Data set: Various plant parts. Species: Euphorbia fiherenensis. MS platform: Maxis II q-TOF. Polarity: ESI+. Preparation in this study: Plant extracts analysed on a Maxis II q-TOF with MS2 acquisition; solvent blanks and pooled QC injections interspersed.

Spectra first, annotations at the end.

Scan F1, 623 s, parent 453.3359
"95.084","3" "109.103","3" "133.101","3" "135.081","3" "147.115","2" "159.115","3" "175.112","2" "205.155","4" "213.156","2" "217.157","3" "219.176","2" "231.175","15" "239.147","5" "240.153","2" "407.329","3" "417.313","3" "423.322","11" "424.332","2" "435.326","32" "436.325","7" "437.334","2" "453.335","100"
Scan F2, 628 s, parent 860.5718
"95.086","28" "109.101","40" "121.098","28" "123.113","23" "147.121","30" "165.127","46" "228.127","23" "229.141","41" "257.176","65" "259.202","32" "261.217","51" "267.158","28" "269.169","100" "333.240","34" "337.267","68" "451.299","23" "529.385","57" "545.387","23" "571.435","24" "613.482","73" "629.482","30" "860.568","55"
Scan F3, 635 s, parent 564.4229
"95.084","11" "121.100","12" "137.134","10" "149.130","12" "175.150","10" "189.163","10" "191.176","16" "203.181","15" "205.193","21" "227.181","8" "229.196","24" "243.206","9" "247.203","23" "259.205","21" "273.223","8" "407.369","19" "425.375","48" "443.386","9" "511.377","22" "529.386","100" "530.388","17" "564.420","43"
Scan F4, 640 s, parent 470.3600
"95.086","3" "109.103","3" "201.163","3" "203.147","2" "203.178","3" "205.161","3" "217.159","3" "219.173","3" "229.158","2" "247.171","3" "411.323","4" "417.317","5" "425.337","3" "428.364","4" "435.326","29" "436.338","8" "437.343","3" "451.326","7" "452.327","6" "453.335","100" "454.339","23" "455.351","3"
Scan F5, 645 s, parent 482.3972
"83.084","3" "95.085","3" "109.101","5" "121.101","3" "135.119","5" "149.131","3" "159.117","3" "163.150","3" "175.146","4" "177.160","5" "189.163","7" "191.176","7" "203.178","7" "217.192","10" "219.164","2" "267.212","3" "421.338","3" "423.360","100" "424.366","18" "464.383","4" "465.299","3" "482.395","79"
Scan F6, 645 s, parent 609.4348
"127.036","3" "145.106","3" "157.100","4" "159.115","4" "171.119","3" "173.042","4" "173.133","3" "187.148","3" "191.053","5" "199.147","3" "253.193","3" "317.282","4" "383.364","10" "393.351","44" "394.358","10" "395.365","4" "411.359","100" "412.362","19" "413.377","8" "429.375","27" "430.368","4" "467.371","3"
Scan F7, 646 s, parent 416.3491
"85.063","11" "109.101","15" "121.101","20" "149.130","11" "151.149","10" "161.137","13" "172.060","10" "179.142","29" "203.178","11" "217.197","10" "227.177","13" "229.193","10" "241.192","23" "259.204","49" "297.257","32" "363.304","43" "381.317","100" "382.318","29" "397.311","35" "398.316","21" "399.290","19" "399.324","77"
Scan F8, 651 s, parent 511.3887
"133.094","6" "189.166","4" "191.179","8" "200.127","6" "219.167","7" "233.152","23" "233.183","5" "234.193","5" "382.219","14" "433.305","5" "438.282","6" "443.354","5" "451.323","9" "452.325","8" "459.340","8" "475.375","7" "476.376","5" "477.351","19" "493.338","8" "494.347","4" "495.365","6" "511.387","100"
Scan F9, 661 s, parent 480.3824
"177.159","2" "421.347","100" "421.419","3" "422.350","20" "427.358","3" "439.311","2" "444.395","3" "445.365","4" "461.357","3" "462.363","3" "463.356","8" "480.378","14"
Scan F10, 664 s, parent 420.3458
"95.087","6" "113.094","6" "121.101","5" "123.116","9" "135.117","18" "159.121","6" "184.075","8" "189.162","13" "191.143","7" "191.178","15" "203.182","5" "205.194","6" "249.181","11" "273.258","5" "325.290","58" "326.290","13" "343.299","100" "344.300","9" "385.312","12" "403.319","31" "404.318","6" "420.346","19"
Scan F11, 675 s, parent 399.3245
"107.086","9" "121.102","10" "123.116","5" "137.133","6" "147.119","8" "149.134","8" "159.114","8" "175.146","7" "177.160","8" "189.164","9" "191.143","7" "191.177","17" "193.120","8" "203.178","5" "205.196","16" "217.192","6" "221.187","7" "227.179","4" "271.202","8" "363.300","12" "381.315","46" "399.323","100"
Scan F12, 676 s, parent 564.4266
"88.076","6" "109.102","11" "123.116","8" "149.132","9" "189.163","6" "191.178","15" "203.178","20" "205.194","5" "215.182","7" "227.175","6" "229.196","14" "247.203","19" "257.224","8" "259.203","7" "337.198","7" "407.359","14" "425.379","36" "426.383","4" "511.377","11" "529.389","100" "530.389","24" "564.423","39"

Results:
F1 (453.3359): The ion is C30H45O3+.
Fragment ions: 95.084: C7H11+ | 133.101: C10H13+ | 135.081: C9H11O+ | 147.115: C11H15+ | 159.115: C12H15+ | 175.112: C12H15O+ | 217.157: C15H21O+ | 219.176: C15H23O+ | 231.175: C16H23O+ | 407.329: C29H43O+ (CH2O2 lost) | 417.313: C30H41O+ (2 H2O lost) | 423.322: C29H43O2+ (CH2O lost) | 435.326: C30H43O2+ (H2O lost) | 453.335: C30H45O3+ precursor
F2 (860.5718): Not annotated.
F3 (564.4229): Ion C33H58NO6+, likely [M+NH4]+ of C33H54O6; structure open.
Fragment ions: 95.084: C7H11+ | 205.193: C15H25+ | 227.181: C17H23+ | 229.196: C17H25+ | 247.203: C17H27O+ | 259.205: C18H27O+ | 273.223: C19H29O+ | 407.369: C30H47+ | 425.375: C30H49O+ | 443.386: C30H51O2+ | 511.377: C33H51O4+ (2 H2O + NH3 lost) | 529.386: C33H53O5+ (H2O + NH3 lost) | 564.420: C33H58NO6+ precursor
F4 (470.3600): Ion C30H48NO3+, likely [M+NH4]+ of C30H44O3; structure open. Estimated probability 0.95.
Fragment ions: 411.323: C28H43O2+ (C2H5NO lost) | 417.317: C30H41O+ (2 H2O + NH3 lost) | 435.326: C30H43O2+ (H2O + NH3 lost) | 453.335: C30H45O3+ (NH3 lost)
F5 (482.3972): The ion is C32H52NO2+. This ion alone may not settle the call. Estimated probability 0.92.
Fragment ions: 109.101: C8H13+ | 175.146: C13H19+ | 217.192: C16H25+ | 423.360: C30H47O+ (C2H5NO lost) | 464.383: C32H50NO+ (H2O lost) | 482.395: C32H52NO2+ precursor
F6 (609.4348): Ion C35H61O8+, likely [M+H]+ of C35H60O8; structure open. Class: Steroids and steroid derivatives. Estimated probability 0.92.
Fragment ions: 157.100: C12H13+ | 191.053: C7H11O6+ | 383.364: C28H47+ | 395.365: C29H47+ | 411.359: C29H47O+ | 413.377: C29H49O+ | 429.375: C29H49O2+
F7 (416.3491): Ion C27H46NO2+, likely [M+NH4]+ of C27H42O2; structure open.
Fragment ions: 85.063: C5H9O+ | 109.101: C8H13+ | 151.149: C11H19+ | 179.142: C12H19O+ | 217.197: C16H25+ | 227.177: C17H23+ | 229.193: C17H25+ | 241.192: C18H25+ | 259.204: C18H27O+ | 297.257: C22H33+ | 363.304: C27H39+ (2 H2O + NH3 lost) | 381.317: C27H41O+ (H2O + NH3 lost) | 399.324: C27H43O2+ (NH3 lost)
F8 (511.3887): The ion is C32H51N2O3+. This ion alone may not settle the call.
Fragment ions: 200.127: C10H18NO3+ | 219.167: C10H23N2O3+ | 233.152: C15H21O2+ | 233.183: C11H25N2O3+ | 433.305: C30H41O2+ (C2H10N2O lost) | 451.323: C30H43O3+ (C2H8N2 lost) | 459.340: C31H43N2O+ (CH8O2 lost) | 477.351: C31H45N2O2+ (CH6O lost) | 511.387: C32H51N2O3+ precursor
F9 (480.3824): The ion is C32H50NO2+. This ion alone may not settle the call. Estimated probability 0.91.
Fragment ions: 421.347: C30H45O+ (C2H5NO lost) | 463.356: C32H47O2+ (NH3 lost) | 480.378: C32H50NO2+ precursor
F10 (420.3458): The ion is C26H46NO3+. Estimated probability 1.00.
Fragment ions: 95.087: C7H11+ | 113.094: C7H13O+ | 191.143: C13H19O+ | 205.194: C15H25+ | 273.258: C20H33+ | 325.290: C24H37+ (C2H9NO3 lost) | 343.299: C24H39O+ (C2H7NO2 lost) | 385.312: C26H41O2+ (H2O + NH3 lost) | 403.319: C26H43O3+ (NH3 lost) | 404.318: C25H42NO3+ (CH4 lost) | 420.346: C26H46NO3+ precursor
F11 (399.3245): The ion is C27H43O2+. Estimated probability 0.98.
Fragment ions: 107.086: C8H11+ | 137.133: C10H17+ | 175.146: C13H19+ | 191.143: C13H19O+ | 193.120: C12H17O2+ | 205.196: C15H25+ | 217.192: C16H25+ | 221.187: C15H25O+ | 227.179: C17H23+ | 271.202: C19H27O+ | 363.300: C27H39+ (2 H2O lost) | 381.315: C27H41O+ (H2O lost) | 399.323: C27H43O2+ precursor
F12 (564.4266): Ion C33H58NO6+, likely [M+NH4]+ of C33H54O6; structure open.
Fragment ions: 109.102: C8H13+ | 205.194: C15H25+ | 229.196: C17H25+ | 247.203: C17H27O+ | 257.224: C19H29+ | 259.203: C18H27O+ | 337.198: C19H29O5+ | 425.379: C30H49O+ | 511.377: C33H51O4+ (2 H2O + NH3 lost) | 529.389: C33H53O5+ (H2O + NH3 lost) | 564.423: C33H58NO6+ precursor
